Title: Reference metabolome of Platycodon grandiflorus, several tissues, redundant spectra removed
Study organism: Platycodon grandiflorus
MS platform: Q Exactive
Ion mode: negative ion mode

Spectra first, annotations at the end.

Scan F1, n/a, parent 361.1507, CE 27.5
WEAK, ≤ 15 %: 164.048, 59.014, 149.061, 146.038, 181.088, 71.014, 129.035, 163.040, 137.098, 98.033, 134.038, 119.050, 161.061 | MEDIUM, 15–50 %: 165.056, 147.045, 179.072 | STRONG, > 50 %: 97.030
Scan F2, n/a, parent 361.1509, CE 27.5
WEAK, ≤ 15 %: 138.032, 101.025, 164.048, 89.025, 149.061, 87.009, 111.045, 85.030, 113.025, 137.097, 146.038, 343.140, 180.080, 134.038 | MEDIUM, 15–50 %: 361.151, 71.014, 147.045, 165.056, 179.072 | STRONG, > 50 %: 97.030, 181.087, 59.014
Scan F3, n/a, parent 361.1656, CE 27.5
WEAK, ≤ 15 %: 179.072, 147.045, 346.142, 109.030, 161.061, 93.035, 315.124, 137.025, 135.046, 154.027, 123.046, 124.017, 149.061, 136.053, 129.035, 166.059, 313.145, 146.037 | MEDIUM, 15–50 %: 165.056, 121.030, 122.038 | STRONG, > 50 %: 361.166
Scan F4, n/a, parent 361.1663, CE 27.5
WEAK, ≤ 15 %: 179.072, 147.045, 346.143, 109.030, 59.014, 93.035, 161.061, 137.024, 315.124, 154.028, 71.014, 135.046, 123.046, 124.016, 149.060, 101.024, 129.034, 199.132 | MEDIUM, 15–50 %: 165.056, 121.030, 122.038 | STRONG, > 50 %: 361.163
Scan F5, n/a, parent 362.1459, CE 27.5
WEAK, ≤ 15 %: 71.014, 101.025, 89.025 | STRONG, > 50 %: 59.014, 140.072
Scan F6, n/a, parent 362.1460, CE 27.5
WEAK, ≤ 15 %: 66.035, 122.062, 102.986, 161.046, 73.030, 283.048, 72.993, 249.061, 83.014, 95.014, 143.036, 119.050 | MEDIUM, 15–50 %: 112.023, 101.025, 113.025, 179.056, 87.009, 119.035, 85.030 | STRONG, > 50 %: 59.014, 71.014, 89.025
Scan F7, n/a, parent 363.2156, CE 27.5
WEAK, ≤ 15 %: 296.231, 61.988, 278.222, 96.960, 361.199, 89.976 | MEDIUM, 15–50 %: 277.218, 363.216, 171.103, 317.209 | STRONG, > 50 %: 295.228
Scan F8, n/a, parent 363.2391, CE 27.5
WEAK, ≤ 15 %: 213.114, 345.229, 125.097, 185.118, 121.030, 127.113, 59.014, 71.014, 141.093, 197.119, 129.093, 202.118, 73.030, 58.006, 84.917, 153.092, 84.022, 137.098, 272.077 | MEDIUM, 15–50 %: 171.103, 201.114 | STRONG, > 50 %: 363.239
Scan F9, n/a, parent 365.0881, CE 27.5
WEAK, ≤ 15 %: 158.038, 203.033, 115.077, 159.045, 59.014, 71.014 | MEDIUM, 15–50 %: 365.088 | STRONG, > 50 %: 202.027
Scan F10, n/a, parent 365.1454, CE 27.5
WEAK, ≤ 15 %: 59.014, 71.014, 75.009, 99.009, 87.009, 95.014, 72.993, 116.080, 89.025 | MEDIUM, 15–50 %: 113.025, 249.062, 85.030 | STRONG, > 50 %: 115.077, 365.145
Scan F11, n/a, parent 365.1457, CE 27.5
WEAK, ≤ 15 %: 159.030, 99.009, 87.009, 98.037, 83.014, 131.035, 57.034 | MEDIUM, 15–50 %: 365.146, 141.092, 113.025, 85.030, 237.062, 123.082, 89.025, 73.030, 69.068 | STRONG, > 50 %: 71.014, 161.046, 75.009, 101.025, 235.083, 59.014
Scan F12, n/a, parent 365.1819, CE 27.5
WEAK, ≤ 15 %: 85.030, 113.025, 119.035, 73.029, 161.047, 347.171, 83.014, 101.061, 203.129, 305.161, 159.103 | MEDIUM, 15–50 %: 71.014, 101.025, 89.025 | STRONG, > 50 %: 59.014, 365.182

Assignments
F1 (361.1507): Ion C16H25O9-, likely [M-H]- of C16H26O9; structure open. (p = 0.96).
Annotated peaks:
59.014: C2H3O2-
71.014: C3H3O2-
97.030: C5H5O2-
129.035: C9H5O-
137.098: C9H13O-
147.045: C9H7O2-
149.061: C9H9O2-
163.040: C9H7O3-
165.056: C9H9O3-
179.072: C10H11O3-
181.088: C10H13O3-
F2 (361.1509): Ion C16H25O9-, likely [M-H]- of C16H26O9; structure open. (p = 0.96).
Annotated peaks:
59.014: C2H3O2-
71.014: C3H3O2-
85.030: C4H5O2-
87.009: C3H3O3-
89.025: C3H5O3-
97.030: C5H5O2-
101.025: C4H5O3-
111.045: C6H7O2-
113.025: C5H5O3-
137.097: C9H13O-
138.032: C7H6O3-•
146.038: C9H6O2-•
147.045: C9H7O2-
149.061: C9H9O2-
164.048: C9H8O3-•
165.056: C9H9O3-
179.072: C10H11O3-
181.087: C10H13O3-
343.140: C16H23O8-
361.151: C16H25O9- (precursor)
F3 (361.1656): Putatively Secoisolariciresinol (C20H26O6, [M-H]-): COc1cc(CC(CO)C(CO)Cc2ccc(O)c(OC)c2)ccc1O.
Annotated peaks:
93.035: C6H5O-
109.030: C6H5O2-
121.030: C7H5O2-
122.038: C7H6O2-•
123.046: C7H7O2-
129.035: C9H5O-
135.046: C8H7O2-
137.025: C7H5O3-
147.045: C9H7O2-
149.061: C9H9O2-
161.061: C10H9O2-
165.056: C9H9O3-
179.072: C10H11O3-
315.124: C18H19O5-
346.142: C19H22O6-•
361.166: C20H25O6- (precursor)
F4 (361.1663): C20H26O6, seen as [M-H]-. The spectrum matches Secoisolariciresinol, COc1cc(CC(CO)C(CO)Cc2ccc(O)c(OC)c2)ccc1O (MSI level 2).
Annotated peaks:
93.035: C6H5O-
109.030: C6H5O2-
121.030: C7H5O2-
122.038: C7H6O2-•
123.046: C7H7O2-
129.034: C9H5O-
135.046: C8H7O2-
137.024: C7H5O3-
147.045: C9H7O2-
161.061: C10H9O2-
165.056: C9H9O3-
179.072: C10H11O3-
315.124: C18H19O5-
346.143: C19H22O6-•
361.163: C20H25O6- (precursor)
F5 (362.1459): Ion formula C15H24NO9-; adduct and structure open. (p = 0.95).
Annotated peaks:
59.014: C2H3O2-
71.014: C3H3O2-
89.025: C3H5O3-
101.025: C4H5O3-
140.072: C7H10NO2-
F6 (362.1460): Ion formula C15H24NO9-; adduct and structure open. (p = 0.96).
Annotated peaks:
59.014: C2H3O2-
66.035: C4H4N-
71.014: C3H3O2-
72.993: C2HO3-
73.030: C3H5O2-
83.014: C4H3O2-
85.030: C4H5O2-
87.009: C3H3O3-
89.025: C3H5O3-
95.014: C5H3O2-
101.025: C4H5O3-
113.025: C5H5O3-
119.035: C4H7O4-
119.050: C8H7O-
122.062: C7H8NO-
143.036: C6H7O4-
161.046: C6H9O5-
179.056: C6H11O6-
249.061: C9H13O8-
F7 (363.2156): Unassigned.
F8 (363.2391): Ion C18H35O7-, likely [M-H]- of C18H36O7; structure open. (p = 0.98).
Annotated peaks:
59.014: C2H3O2-
71.014: C3H3O2-
73.030: C3H5O2-
121.030: C7H5O2-
125.097: C8H13O-
127.113: C8H15O-
129.093: C7H13O2-
137.098: C9H13O-
141.093: C8H13O2-
153.092: C9H13O2-
171.103: C9H15O3-
185.118: C10H17O3-
197.119: C11H17O3-
201.114: C10H17O4-
345.229: C18H33O6-
363.239: C18H35O7- (precursor)
Chance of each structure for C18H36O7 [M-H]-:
CCCCCC(O)C(O)C(O)C(O)C(O)CCCCCCCC(=O)O (in silico) (0.09)
9,10,12,13,18-pentahydroxyoctadecanoic acid, O=C(O)CCCCCCCC(O)C(O)CC(O)C(O)CCCCCO (0.05)
other (0.86)
F9 (365.0881): [M-H]-, C17H18O9, O=C(O)c1cc(OC2OC(CO)C(O)C(O)C2O)c2ccccc2c1O, 1-hydroxy-4-[(2S,3R,4S,5S,6R)-3,4,5-trihydroxy-6-(hydroxymethyl)oxan-2-yl]oxynaphthalene-2-carboxylic acid [level 2] No standard was run, so an isomer is possible.
Annotated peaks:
158.038: C10H6O2-•
159.045: C10H7O2-
202.027: C11H6O4-•
365.088: C17H17O9- (precursor)
F10 (365.1454): Ion C15H25O10-, likely [M-H]- of C15H26O10; structure open. (p = 0.99).
Annotated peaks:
59.014: C2H3O2-
71.014: C3H3O2-
72.993: C2HO3-
75.009: C2H3O3-
85.030: C4H5O2-
87.009: C3H3O3-
95.014: C5H3O2-
99.009: C4H3O3-
113.025: C5H5O3-
115.077: C6H11O2-
249.062: C9H13O8-
365.145: C15H25O10- (precursor)
F11 (365.1457): Ion C15H25O10-, likely [M-H]- of C15H26O10; structure open.
Annotated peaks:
57.034: C3H5O-
59.014: C2H3O2-
71.014: C3H3O2-
73.030: C3H5O2-
75.009: C2H3O3-
83.014: C4H3O2-
85.030: C4H5O2-
87.009: C3H3O3-
89.025: C3H5O3-
99.009: C4H3O3-
101.025: C4H5O3-
113.025: C5H5O3-
123.082: C8H11O-
131.035: C5H7O4-
141.092: C8H13O2-
159.030: C6H7O5-
161.046: C6H9O5-
235.083: C9H15O7-
237.062: C8H13O8-
365.146: C15H25O10- (precursor)
F12 (365.1819): Ion C16H29O9-, likely [M-H]- of C16H30O9; structure open. (p = 0.97).
Annotated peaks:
59.014: C2H3O2-
71.014: C3H3O2-
73.029: C3H5O2-
83.014: C4H3O2-
85.030: C4H5O2-
89.025: C3H5O3-
101.025: C4H5O3-
101.061: C5H9O2-
113.025: C5H5O3-
119.035: C4H7O4-
161.047: C6H9O5-
203.129: C10H19O4-
305.161: C14H25O7-
347.171: C16H27O8-
365.182: C16H29O9- (precursor)
